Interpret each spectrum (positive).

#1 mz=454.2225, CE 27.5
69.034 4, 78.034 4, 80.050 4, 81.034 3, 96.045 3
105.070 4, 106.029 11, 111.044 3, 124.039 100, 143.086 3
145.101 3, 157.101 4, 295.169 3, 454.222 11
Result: C26H32NO6+; most likely C26H31NO6 as [M+H]+. No structure assigned. Estimated probability 0.72.
Assigned peaks: 78.034 = C5H4N+; 106.029 = C6H4NO+; 124.039 = C6H6NO2+; 157.101 = C12H13+; 454.222 = C26H32NO6+ precursor

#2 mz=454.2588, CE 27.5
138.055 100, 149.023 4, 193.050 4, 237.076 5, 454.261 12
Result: Ion formula probably C27H36NO5+. Estimated probability 0.52.
Assigned peaks: 138.055 = C7H8NO2+; 193.050 = C10H9O4+; 237.076 = C12H13O5+; 454.261 = C27H36NO5+ precursor

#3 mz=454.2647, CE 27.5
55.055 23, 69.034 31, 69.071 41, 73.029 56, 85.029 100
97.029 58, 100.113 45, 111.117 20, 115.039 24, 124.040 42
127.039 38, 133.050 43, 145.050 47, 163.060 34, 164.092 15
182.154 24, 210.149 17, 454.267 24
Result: The ion is C20H40NO10+. Likely class: Fatty Acyls. Estimated probability 1.00.
Assigned peaks: 55.055 = C4H7+; 69.034 = C4H5O+; 69.071 = C5H9+; 73.029 = C3H5O2+; 85.029 = C4H5O2+; 97.029 = C5H5O2+; 111.117 = C8H15+; 115.039 = C5H7O3+; 127.039 = C6H7O3+; 133.050 = C5H9O4+; 145.050 = C6H9O4+; 163.060 = C6H11O5+; 164.092 = C6H14NO4+; 182.154 = C11H20NO+; 210.149 = C12H20NO2+; 454.267 = C20H40NO10+ precursor

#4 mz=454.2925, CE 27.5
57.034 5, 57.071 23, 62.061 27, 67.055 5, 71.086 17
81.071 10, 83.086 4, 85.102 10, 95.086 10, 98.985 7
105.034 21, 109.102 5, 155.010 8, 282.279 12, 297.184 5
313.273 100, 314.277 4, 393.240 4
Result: lysophosphatidylethanolamine; LPE 16:0; C21H44NO7P; [M+H]+.
Assigned peaks: 57.034 = C3H5O+; 57.071 = C4H9+; 62.061 = C2H8NO+; 67.055 = C5H7+; 71.086 = C5H11+; 81.071 = C6H9+; 83.086 = C6H11+; 85.102 = C6H13+; 95.086 = C7H11+; 98.985 = H4O4P+; 105.034 = C7H5O+; 109.102 = C8H13+; 155.010 = C3H8O5P+; 282.279 = C18H36NO+ (C3H9O6P lost); 313.273 = C19H37O3+ (C2H8NO4P lost); 393.240 = C19H38O6P+ (C2H7NO lost)

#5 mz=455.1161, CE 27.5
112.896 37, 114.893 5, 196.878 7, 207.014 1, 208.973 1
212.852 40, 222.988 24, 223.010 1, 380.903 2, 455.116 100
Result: Unknown.

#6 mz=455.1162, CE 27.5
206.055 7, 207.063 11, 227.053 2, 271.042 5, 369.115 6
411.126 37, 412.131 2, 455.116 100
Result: C18H24NaO12+; most likely C18H24O12 as [M+Na]+. No structure assigned. Estimated probability 0.99.
Chance of each structure for C18H24O12 [M+Na]+: COc1cc(CO)cc(OC)c1OC1OC(COC(=O)CC(=O)O)C(O)C(O)C1O (in silico) (19%); something else (81%)
Assigned peaks: 206.055 = C9H11NaO4+•; 207.063 = C9H12NaO4+; 227.053 = C8H12NaO6+; 271.042 = C9H12NaO8+ (C9H12O4 lost); 411.126 = C17H24NaO10+ (CO2 lost); 455.116 = C18H24NaO12+ precursor

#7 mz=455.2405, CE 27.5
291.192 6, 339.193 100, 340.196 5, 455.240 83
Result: C25H36NaO6+; most likely C25H36O6 as [M+Na]+. No structure assigned. Likely class: Prenol lipids. Estimated probability 0.92.
Assigned peaks: 339.193 = C20H28NaO3+ (C5H8O3 lost); 455.240 = C25H36NaO6+ precursor

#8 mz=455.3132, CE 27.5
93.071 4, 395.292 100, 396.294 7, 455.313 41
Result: C27H44NaO4+; most likely C27H44O4 as [M+Na]+. No structure assigned. Estimated probability 0.95.
Assigned peaks: 395.292 = C25H40NaO2+ (C2H4O2 lost); 455.313 = C27H44NaO4+ precursor

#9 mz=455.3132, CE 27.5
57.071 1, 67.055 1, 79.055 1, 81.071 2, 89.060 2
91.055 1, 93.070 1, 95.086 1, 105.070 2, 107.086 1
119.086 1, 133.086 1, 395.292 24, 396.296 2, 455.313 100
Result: C27H44NaO4+; most likely C27H44O4 as [M+Na]+. No structure assigned. Estimated probability 0.94.
Assigned peaks: 79.055 = C6H7+; 81.071 = C6H9+; 91.055 = C7H7+; 105.070 = C8H9+; 119.086 = C9H11+; 395.292 = C25H40NaO2+ (C2H4O2 lost); 455.313 = C27H44NaO4+ precursor

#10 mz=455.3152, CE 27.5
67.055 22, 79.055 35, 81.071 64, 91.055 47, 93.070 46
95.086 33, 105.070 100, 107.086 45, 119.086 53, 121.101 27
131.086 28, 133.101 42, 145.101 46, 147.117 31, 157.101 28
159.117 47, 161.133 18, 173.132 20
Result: The ion is C29H43O4+. Estimated probability 0.99.
Assigned peaks: 67.055 = C5H7+; 79.055 = C6H7+; 81.071 = C6H9+; 91.055 = C7H7+; 93.070 = C7H9+; 95.086 = C7H11+; 105.070 = C8H9+; 107.086 = C8H11+; 119.086 = C9H11+; 121.101 = C9H13+; 131.086 = C10H11+; 133.101 = C10H13+; 145.101 = C11H13+; 147.117 = C11H15+; 157.101 = C12H13+; 159.117 = C12H15+; 161.133 = C12H17+; 173.132 = C13H17+

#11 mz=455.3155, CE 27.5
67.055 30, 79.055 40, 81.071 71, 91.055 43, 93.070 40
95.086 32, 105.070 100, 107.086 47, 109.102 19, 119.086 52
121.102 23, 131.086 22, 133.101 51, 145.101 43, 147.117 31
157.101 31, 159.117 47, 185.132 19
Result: The ion is C29H43O4+. Estimated probability 0.99.
Assigned peaks: 67.055 = C5H7+; 79.055 = C6H7+; 81.071 = C6H9+; 91.055 = C7H7+; 93.070 = C7H9+; 95.086 = C7H11+; 105.070 = C8H9+; 107.086 = C8H11+; 109.102 = C8H13+; 119.086 = C9H11+; 121.102 = C9H13+; 131.086 = C10H11+; 133.101 = C10H13+; 145.101 = C11H13+; 147.117 = C11H15+; 157.101 = C12H13+; 159.117 = C12H15+; 185.132 = C14H17+

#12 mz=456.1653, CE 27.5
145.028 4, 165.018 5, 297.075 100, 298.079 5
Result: No confident match or formula.

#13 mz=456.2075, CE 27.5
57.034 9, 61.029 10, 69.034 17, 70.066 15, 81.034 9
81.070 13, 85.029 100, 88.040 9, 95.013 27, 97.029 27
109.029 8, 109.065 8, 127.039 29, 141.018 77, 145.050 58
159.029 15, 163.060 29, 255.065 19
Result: C18H34NO12+; most likely C18H30O12 as [M+NH4]+. No structure assigned. Likely class: Fatty Acyls. Estimated probability 0.95.
Assigned peaks: 57.034 = C3H5O+; 61.029 = C2H5O2+; 69.034 = C4H5O+; 81.034 = C5H5O+; 81.070 = C6H9+; 85.029 = C4H5O2+; 95.013 = C5H3O2+; 97.029 = C5H5O2+; 109.029 = C6H5O2+; 109.065 = C7H9O+; 127.039 = C6H7O3+; 141.018 = C6H5O4+; 145.050 = C6H9O4+; 159.029 = C6H7O5+; 163.060 = C6H11O5+

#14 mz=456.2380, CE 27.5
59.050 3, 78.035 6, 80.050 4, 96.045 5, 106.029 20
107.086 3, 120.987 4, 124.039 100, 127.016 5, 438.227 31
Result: C26H34NO6+; most likely C26H33NO6 as [M+H]+. No structure assigned. Estimated probability 0.91.
Assigned peaks: 78.035 = C5H4N+; 96.045 = C5H6NO+; 106.029 = C6H4NO+; 124.039 = C6H6NO2+; 438.227 = C26H32NO5+ (H2O lost)

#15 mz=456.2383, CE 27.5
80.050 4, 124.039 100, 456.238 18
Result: The ion is C26H34NO6+. Likely class: Prenol lipids. Estimated probability 0.94.
Assigned peaks: 124.039 = C6H6NO2+; 456.238 = C26H34NO6+ precursor

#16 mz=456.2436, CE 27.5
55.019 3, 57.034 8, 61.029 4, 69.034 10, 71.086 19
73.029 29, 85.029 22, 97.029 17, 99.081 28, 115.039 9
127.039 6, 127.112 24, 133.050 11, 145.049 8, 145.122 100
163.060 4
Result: C19H38NO11+; most likely C19H34O11 as [M+NH4]+. No structure assigned. Likely class: Fatty Acyls. Estimated probability 0.98.
Chance of each structure for C19H34O11 [M+NH4]+: CCCCCC(=O)CCOC1OC(COC2OCC(O)(CO)C2O)C(O)C(O)C1O (in silico) (9%); CCCCCC(=O)CCOC1OC(CO)C(O)C(O)C1OC1OCC(O)(CO)C1O (in silico) (3%); something else (88%)
Assigned peaks: 57.034 = C3H5O+; 61.029 = C2H5O2+; 69.034 = C4H5O+; 71.086 = C5H11+; 73.029 = C3H5O2+; 85.029 = C4H5O2+; 97.029 = C5H5O2+; 99.081 = C6H11O+; 115.039 = C5H7O3+; 127.039 = C6H7O3+; 127.112 = C8H15O+; 133.050 = C5H9O4+; 145.049 = C6H9O4+; 145.122 = C8H17O2+; 163.060 = C6H11O5+

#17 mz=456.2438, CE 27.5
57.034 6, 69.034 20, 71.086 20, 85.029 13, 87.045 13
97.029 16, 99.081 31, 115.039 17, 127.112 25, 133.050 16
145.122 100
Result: C19H38NO11+; most likely C19H34O11 as [M+NH4]+. No structure assigned. Likely class: Fatty Acyls. Estimated probability 0.99.
Chance of each structure for C19H34O11 [M+NH4]+: CCCCCC(=O)CCOC1OC(COC2OCC(O)(CO)C2O)C(O)C(O)C1O (in silico) (9%); CCCCCC(=O)CCOC1OC(CO)C(O)C(O)C1OC1OCC(O)(CO)C1O (in silico) (3%); something else (88%)
Assigned peaks: 57.034 = C3H5O+; 69.034 = C4H5O+; 71.086 = C5H11+; 85.029 = C4H5O2+; 87.045 = C4H7O2+; 97.029 = C5H5O2+; 99.081 = C6H11O+; 115.039 = C5H7O3+; 127.112 = C8H15O+; 133.050 = C5H9O4+; 145.122 = C8H17O2+

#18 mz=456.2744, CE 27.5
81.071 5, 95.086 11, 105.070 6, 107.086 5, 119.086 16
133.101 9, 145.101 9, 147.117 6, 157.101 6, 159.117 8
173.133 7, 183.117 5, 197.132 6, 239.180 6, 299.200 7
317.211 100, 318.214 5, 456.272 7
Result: C27H38NO5+; most likely C27H34O5 as [M+NH4]+. No structure assigned. Estimated probability 0.97.
Assigned peaks: 81.071 = C6H9+; 95.086 = C7H11+; 105.070 = C8H9+; 107.086 = C8H11+; 119.086 = C9H11+; 133.101 = C10H13+; 145.101 = C11H13+; 147.117 = C11H15+; 157.101 = C12H13+; 159.117 = C12H15+; 173.133 = C13H17+; 183.117 = C14H15+; 197.132 = C15H17+; 239.180 = C18H23+; 299.200 = C20H27O2+ (C7H11NO3 lost); 317.211 = C20H29O3+ (C7H9NO2 lost); 456.272 = C27H38NO5+ precursor

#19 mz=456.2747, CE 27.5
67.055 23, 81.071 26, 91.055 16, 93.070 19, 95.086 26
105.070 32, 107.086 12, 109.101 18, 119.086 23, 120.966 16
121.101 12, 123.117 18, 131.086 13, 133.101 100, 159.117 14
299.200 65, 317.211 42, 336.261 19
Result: C27H38NO5+; most likely C27H34O5 as [M+NH4]+. No structure assigned. Estimated probability 0.97.
Assigned peaks: 67.055 = C5H7+; 81.071 = C6H9+; 91.055 = C7H7+; 93.070 = C7H9+; 95.086 = C7H11+; 105.070 = C8H9+; 107.086 = C8H11+; 109.101 = C8H13+; 119.086 = C9H11+; 121.101 = C9H13+; 123.117 = C9H15+; 131.086 = C10H11+; 133.101 = C10H13+; 159.117 = C12H15+; 299.200 = C20H27O2+ (C7H11NO3 lost); 317.211 = C20H29O3+ (C7H9NO2 lost)

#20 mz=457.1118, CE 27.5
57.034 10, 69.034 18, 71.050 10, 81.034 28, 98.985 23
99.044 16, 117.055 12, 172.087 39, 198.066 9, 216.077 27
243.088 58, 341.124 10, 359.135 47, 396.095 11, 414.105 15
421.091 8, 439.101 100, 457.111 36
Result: Putatively flavin mononucleotide (C17H21N4O9P, [M+H]+): Cc1cc2nc3c(=O)[nH]c(=O)nc-3n(CC(O)C(O)C(O)COP(=O)(O)O)c2cc1C. Belongs to Nucleosides, nucleotides, and analogues / Flavin nucleotides.
Assigned peaks: 57.034 = C3H5O+; 69.034 = C4H5O+; 71.050 = C4H7O+; 81.034 = C5H5O+; 98.985 = H4O4P+; 99.044 = C5H7O2+; 117.055 = C5H9O3+; 172.087 = C10H10N3+; 216.077 = C11H10N3O2+; 359.135 = C17H19N4O5+ (H3PO4 lost); 396.095 = C16H19N3O7P+ (CH3NO2 lost); 421.091 = C17H18N4O7P+ (2 H2O lost); 439.101 = C17H20N4O8P+ (H2O lost); 457.111 = C17H22N4O9P+ precursor

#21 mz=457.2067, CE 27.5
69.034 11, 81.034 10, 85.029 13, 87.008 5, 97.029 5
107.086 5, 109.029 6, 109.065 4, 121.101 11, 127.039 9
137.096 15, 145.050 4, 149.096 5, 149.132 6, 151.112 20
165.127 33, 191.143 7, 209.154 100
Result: The ion is C22H33O10+. Likely class: Fatty Acyls. Estimated probability 0.99.
Assigned peaks: 69.034 = C4H5O+; 81.034 = C5H5O+; 85.029 = C4H5O2+; 87.008 = C3H3O3+; 97.029 = C5H5O2+; 107.086 = C8H11+; 109.029 = C6H5O2+; 121.101 = C9H13+; 127.039 = C6H7O3+; 137.096 = C9H13O+; 149.096 = C10H13O+; 149.132 = C11H17+; 151.112 = C10H15O+; 165.127 = C11H17O+; 191.143 = C13H19O+; 209.154 = C13H21O2+

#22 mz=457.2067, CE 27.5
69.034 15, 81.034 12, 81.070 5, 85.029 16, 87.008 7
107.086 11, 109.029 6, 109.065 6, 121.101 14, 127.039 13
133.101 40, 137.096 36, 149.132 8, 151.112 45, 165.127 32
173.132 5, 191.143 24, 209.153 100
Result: C22H33O10+; most likely C22H32O10 as [M+H]+. No structure assigned. Likely class: Fatty Acyls. Estimated probability 0.94.
Chance of each structure for C22H32O10 [M+H]+: CC1=CC(=O)CC(C)(C)C1C=CC(C)OC1OC(COC(=O)CC(=O)O)C(O)C(O)C1O (in silico) (15%); something else (85%)
Assigned peaks: 69.034 = C4H5O+; 81.034 = C5H5O+; 81.070 = C6H9+; 85.029 = C4H5O2+; 87.008 = C3H3O3+; 107.086 = C8H11+; 109.029 = C6H5O2+; 109.065 = C7H9O+; 121.101 = C9H13+; 127.039 = C6H7O3+; 133.101 = C10H13+; 137.096 = C9H13O+; 149.132 = C11H17+; 151.112 = C10H15O+; 165.127 = C11H17O+; 173.132 = C13H17+; 191.143 = C13H19O+; 209.153 = C13H21O2+

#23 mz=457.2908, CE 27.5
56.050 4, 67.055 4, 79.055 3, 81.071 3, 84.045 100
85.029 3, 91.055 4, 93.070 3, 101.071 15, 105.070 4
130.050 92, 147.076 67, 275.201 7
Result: C23H41N2O7+; most likely C23H40N2O7 as [M+H]+. No structure assigned. Likely class: Carboxylic acids and derivatives. Estimated probability 0.92.
Assigned peaks: 67.055 = C5H7+; 84.045 = C4H6NO+; 101.071 = C4H9N2O+; 130.050 = C5H8NO3+; 147.076 = C5H11N2O3+; 275.201 = C18H27O2+ (C5H14N2O5 lost)

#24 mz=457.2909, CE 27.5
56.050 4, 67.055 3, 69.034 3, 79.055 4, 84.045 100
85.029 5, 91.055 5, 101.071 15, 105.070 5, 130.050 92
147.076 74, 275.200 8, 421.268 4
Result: C23H41N2O7+; most likely C23H40N2O7 as [M+H]+. No structure assigned. Likely class: Carboxylic acids and derivatives. Estimated probability 0.92.
Assigned peaks: 84.045 = C4H6NO+; 85.029 = C4H5O2+; 91.055 = C7H7+; 101.071 = C4H9N2O+; 105.070 = C8H9+; 130.050 = C5H8NO3+; 147.076 = C5H11N2O3+; 275.200 = C18H27O2+ (C5H14N2O5 lost)

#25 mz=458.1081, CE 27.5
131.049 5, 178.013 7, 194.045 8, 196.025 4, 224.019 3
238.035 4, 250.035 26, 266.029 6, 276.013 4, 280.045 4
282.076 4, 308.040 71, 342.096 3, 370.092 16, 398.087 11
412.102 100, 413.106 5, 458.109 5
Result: Precursor ion composition C22H20NO10+; no structure assigned.
Assigned peaks: 131.049 = C9H7O+; 194.045 = C9H8NO4+; 196.025 = C8H6NO5+; 238.035 = C10H8NO6+; 250.035 = C11H8NO6+; 266.029 = C11H8NO7+ (C11H12O3 lost); 308.040 = C13H10NO8+ (C9H10O2 lost); 370.092 = C19H16NO7+ (C3H4O3 lost); 398.087 = C20H16NO8+ (C2H4O2 lost); 412.102 = C21H18NO8+ (CH2O2 lost); 458.109 = C22H20NO10+ precursor

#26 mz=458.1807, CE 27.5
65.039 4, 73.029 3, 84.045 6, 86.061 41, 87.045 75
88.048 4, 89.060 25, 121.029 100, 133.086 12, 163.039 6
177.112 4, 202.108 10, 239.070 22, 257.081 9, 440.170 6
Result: Ion formula probably C24H28NO8+. Estimated probability 0.84.
Assigned peaks: 84.045 = C4H6NO+; 86.061 = C4H8NO+; 87.045 = C4H7O2+; 89.060 = C4H9O2+; 121.029 = C7H5O2+; 133.086 = C6H13O3+; 163.039 = C9H7O3+; 202.108 = C9H16NO4+; 239.070 = C15H11O3+; 257.081 = C15H13O4+; 440.170 = C24H26NO7+ (H2O lost)

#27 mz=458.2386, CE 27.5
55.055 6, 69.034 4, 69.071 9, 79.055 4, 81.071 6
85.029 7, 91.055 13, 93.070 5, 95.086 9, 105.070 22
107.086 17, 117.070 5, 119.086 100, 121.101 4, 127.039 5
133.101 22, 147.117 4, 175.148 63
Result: C22H36NO9+; most likely C22H32O9 as [M+NH4]+. No structure assigned. Estimated probability 0.94.
Assigned peaks: 55.055 = C4H7+; 69.071 = C5H9+; 79.055 = C6H7+; 81.071 = C6H9+; 85.029 = C4H5O2+; 91.055 = C7H7+; 93.070 = C7H9+; 95.086 = C7H11+; 105.070 = C8H9+; 107.086 = C8H11+; 117.070 = C9H9+; 119.086 = C9H11+; 127.039 = C6H7O3+; 133.101 = C10H13+; 147.117 = C11H15+; 175.148 = C13H19+

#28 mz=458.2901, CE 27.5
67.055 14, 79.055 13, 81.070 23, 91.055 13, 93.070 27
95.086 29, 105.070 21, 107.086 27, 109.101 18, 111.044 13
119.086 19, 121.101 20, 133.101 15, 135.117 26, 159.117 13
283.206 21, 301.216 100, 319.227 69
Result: C27H40NO5+; most likely C27H36O5 as [M+NH4]+. No structure assigned. Likely class: Prenol lipids. Estimated probability 0.84.
Assigned peaks: 67.055 = C5H7+; 79.055 = C6H7+; 81.070 = C6H9+; 91.055 = C7H7+; 93.070 = C7H9+; 95.086 = C7H11+; 105.070 = C8H9+; 107.086 = C8H11+; 109.101 = C8H13+; 111.044 = C6H7O2+; 119.086 = C9H11+; 121.101 = C9H13+; 133.101 = C10H13+; 135.117 = C10H15+; 159.117 = C12H15+; 283.206 = C20H27O+ (C7H13NO4 lost); 301.216 = C20H29O2+ (C7H11NO3 lost); 319.227 = C20H31O3+ (C7H9NO2 lost)

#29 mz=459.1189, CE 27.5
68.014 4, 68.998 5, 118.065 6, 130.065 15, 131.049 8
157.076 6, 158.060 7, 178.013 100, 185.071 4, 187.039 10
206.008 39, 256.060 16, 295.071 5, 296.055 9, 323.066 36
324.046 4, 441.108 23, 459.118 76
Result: Formula only (level 4): C25H18N2O7, [M+H]+.
Assigned peaks: 68.998 = C3HO2+; 118.065 = C8H8N+; 130.065 = C9H8N+; 131.049 = C9H7O+; 157.076 = C10H9N2+; 158.060 = C10H8NO+; 187.039 = C11H7O3+; 256.060 = C14H10NO4+; 295.071 = C16H11N2O4+ (C9H8O3 lost); 296.055 = C16H10NO5+ (C9H9NO2 lost); 323.066 = C17H11N2O5+ (C8H8O2 lost); 441.108 = C25H17N2O6+ (H2O lost); 459.118 = C25H19N2O7+ precursor

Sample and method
Source given for the study: Scutellaria barbata
Mass spectrometer: Q Exactive
Dataset: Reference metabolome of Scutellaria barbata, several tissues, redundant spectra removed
